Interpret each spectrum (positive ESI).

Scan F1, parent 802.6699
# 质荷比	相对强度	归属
184.0735	1000	C5H15NO4P+
Which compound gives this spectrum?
[M+H]+ of PC O-38:1, C46H92NO7P (rule-based lipid annotation).

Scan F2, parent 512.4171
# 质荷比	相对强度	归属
133.0859	1000	C6H13O3+
89.0599	828	C4H9O2+
327.2012	700	C14H31O8+
177.1125	302	C8H17O4+
256.2627	167	C16H34NO+
283.2635	157
83.9865	68
72.9783	60
Which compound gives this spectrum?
C26H58NO8+; most likely C26H54O8 as [M+NH4]+. No structure assigned. Estimated probability 0.95.
Candidates for C26H54O8 [M+NH4]+, with the chance of each: Dodecylheptaglycol, CCCCCCCCCCCCOCCOCCOCCOCCOCCOCCOCCO 0.30; CCCCCCCCCCC(C)OCCOCCOCCOCCOCCOCCOCCO (in silico) 0.05; other 0.65

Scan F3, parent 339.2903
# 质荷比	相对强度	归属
339.2894	1000	C21H39O3+ (precursor)
69.0701	179	C5H9+
83.0857	162	C6H11+
81.0700	155	C6H9+
95.0856	150	C7H11+
97.1012	129	C7H13+
109.1016	114	C8H13+
322.3196	107
135.1169	103	C10H15+
111.1171	86	C8H15+
121.1013	80	C9H13+
57.0702	77	C4H9+
265.2519	75	C18H33O+
304.3084	71
57.0339	64	C3H5O+
71.0856	58	C5H11+
149.1325	39	C11H17+
85.1011	39	C6H13+
55.0546	30	C4H7+
67.0544	30	C5H7+
247.2421	28	C18H31+
165.1637	22	C12H21+
107.0854	22	C8H11+
163.1487	22	C12H19+
123.1173	22	C9H15+
125.0963	21	C8H13O+
151.1481	19	C11H19+
111.0803	19	C7H11O+
93.0698	18	C7H9+
139.1118	18	C9H15O+
97.0649	16	C6H9O+
154.1418	16
89.0710	16
223.2389	16
237.2315	15
71.0493	14	C4H7O+
What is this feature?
The ion is C21H39O3+. May be an in-source fragment. Estimated probability 1.00.

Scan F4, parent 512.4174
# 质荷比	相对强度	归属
133.0858	1000	C6H13O3+
327.2015	988	C14H31O8+
89.0597	767	C4H9O2+
177.1123	408	C8H17O4+
283.2636	170
256.2633	134	C16H34NO+
277.2801	89
396.7938	87
185.2074	76
132.1086	67
Best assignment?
C26H58NO8+; most likely C26H54O8 as [M+NH4]+. No structure assigned. Estimated probability 0.94.
Candidates for C26H54O8 [M+NH4]+, with the chance of each: Dodecylheptaglycol, CCCCCCCCCCCCOCCOCCOCCOCCOCCOCCOCCO 0.30; CCCCCCCCCCC(C)OCCOCCOCCOCCOCCOCCOCCO (in silico) 0.05; other 0.65

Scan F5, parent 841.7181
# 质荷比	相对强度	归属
184.0736	1000	C5H15NO4P+
475.2901	38
116.0305	38
256.0059	35
183.8031	33
321.3400	32
160.9009	31
Which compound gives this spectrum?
sphingomyelin; SM 44:2;O2; C49H97N2O6P; [M+H]+.

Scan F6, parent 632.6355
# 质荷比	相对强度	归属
264.2688	1000	C18H34N+
282.2800	128	C18H36NO+
632.6313	56	C42H82NO2+ (precursor)
368.3905	49	C24H50NO+
252.2688	38
539.0268	33
169.1549	31
130.1338	30
51.9523	28
59.0495	26
Identity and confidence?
The ion is C42H82NO2+. Class: Sphingolipids. Estimated probability 1.00.

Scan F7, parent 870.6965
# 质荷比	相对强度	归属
184.0735	1000	C5H15NO4P+
772.6774	22
86.0965	22
432.0757	22
583.7911	21
180.1698	20
Best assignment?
phosphatidylcholine; PC 42:2; C50H96NO8P; [M+H]+.

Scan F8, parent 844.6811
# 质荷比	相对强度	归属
184.0734	1000	C5H15NO4P+
844.6841	24	C48H95NO8P+ (precursor)
838.9472	22
764.6481	21
Best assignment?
[M+H]+ of PC 40:1, C48H94NO8P (rule-based lipid annotation).

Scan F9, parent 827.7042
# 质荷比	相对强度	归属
184.0735	1000	C5H15NO4P+
322.7195	34
686.6215	34
758.5079	33
592.2741	32
562.7471	31
110.8550	28
362.3979	28
388.1167	28
109.9979	25
65.0797	24
59.0495	22
What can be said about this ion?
SM 43:2;O2, C48H95N2O6P, [M+H]+; sphingomyelin by its class-specific fragments. Only the total of carbons and double bonds is known.

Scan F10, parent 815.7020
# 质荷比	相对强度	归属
184.0735	1000	C5H15NO4P+
Which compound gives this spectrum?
[M+H]+ of SM 42:1;O2, C47H95N2O6P (rule-based lipid annotation).

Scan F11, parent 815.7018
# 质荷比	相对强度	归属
184.0736	1000	C5H15NO4P+
Identity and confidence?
[M+H]+ of SM 42:1;O2, C47H95N2O6P (rule-based lipid annotation).

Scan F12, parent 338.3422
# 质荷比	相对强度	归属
338.3419	1000	C22H44NO+ (precursor)
321.3150	355	C22H41O+
303.3052	275	C22H39+
97.1013	259	C7H13+
83.0856	222	C6H11+
111.1170	205	C8H15+
109.1012	139	C8H13+
95.0860	137	C7H11+
69.0701	121	C5H9+
149.1322	121	C11H17+
121.1013	113	C9H13+
81.0701	110	C6H9+
128.1070	106	C7H14NO+
114.0913	104	C6H12NO+
71.0857	102	C5H11+
135.1170	100	C10H15+
100.0756	93	C5H10NO+
139.1119	92	C9H15O+
85.1015	91	C6H13+
125.1327	91	C9H17+
57.0702	89	C4H9+
163.1486	86	C12H19+
123.1167	75	C9H15+
111.0806	68	C7H11O+
142.1229	60	C8H16NO+
191.1797	39
97.0648	34	C6H9O+
125.0964	33	C8H13O+
268.2631	28
156.1376	27	C9H18NO+
205.1964	25
282.2801	25
247.2423	24
265.2513	23
139.1479	23
67.0545	22	C5H7+
Best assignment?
FA 22:1 amide, C22H43NO, [M+H]+ (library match).

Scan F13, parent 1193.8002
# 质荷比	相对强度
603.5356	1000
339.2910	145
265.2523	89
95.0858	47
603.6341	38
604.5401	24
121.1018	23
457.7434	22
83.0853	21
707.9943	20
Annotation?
No confident match or formula.

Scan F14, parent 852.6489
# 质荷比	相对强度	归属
711.6288	1000	C47H83O4+
184.0738	599	C5H15NO4P+
423.3822	569	C27H51O3+
540.5839	115
410.9152	109
399.9807	97
489.5754	94
94.0561	91
382.9825	87
Best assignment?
The ion is C49H91NO8P+. Class: Glycerophospholipids. Estimated probability 1.00.

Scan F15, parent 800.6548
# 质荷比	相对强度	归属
184.0734	1000	C5H15NO4P+
704.6114	32
624.7855	28
307.8949	28
95.9178	28
173.0751	25
Best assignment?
ether phosphatidylcholine; PC O-38:2; C46H90NO7P; [M+H]+.

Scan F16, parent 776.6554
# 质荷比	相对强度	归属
184.0735	1000	C5H15NO4P+
321.7771	26
442.3063	23
330.7923	22
64.0804	22
285.1198	22
137.9123	21
249.7766	21
Identity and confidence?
[M+H]+ of PC O-36:0, C44H90NO7P (rule-based lipid annotation). Only the total of carbons and double bonds is known.

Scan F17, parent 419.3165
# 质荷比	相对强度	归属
149.0235	1000	C8H5O3+
71.0858	854	C5H11+
85.1014	481	C6H13+
57.0703	326	C4H9+
107.0493	53	C7H7O+
207.1005	51
177.0885	38
127.1482	37
85.9857	27
Identity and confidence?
Precursor ion composition C26H43O4+; no structure assigned.

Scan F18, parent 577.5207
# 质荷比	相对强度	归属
577.5200	1000	C37H69O4+ (precursor)
95.0857	264	C7H11+
83.0857	204	C6H11+
109.1011	199	C8H13+
81.0700	178	C6H9+
71.0857	156	C5H11+
265.2525	138	C18H33O+
85.1013	127	C6H13+
97.1014	125	C7H13+
57.0703	110	C4H9+
239.2372	100	C16H31O+
123.1169	57	C9H15+
69.0701	57	C5H9+
135.1169	56	C10H15+
111.1169	51	C8H15+
67.0544	37	C5H7+
137.1330	36	C10H17+
247.2410	29
480.2816	29
121.1013	28	C9H13+
540.7260	27
280.8102	26
527.7888	26
84.9106	21
51.8944	18
Identity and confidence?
The ion is C37H69O4+. Class: Glycerolipids. Estimated probability 1.00.

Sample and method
Source: Homo sapiens
Acquired on: Thermo Q Exactive Orbitrap
Strain: LNCaP AI
Extract: butanol-methanol (1:1)
Material: LNCaP AI cells
Method: positive polarity, reversed-phase C18
Sample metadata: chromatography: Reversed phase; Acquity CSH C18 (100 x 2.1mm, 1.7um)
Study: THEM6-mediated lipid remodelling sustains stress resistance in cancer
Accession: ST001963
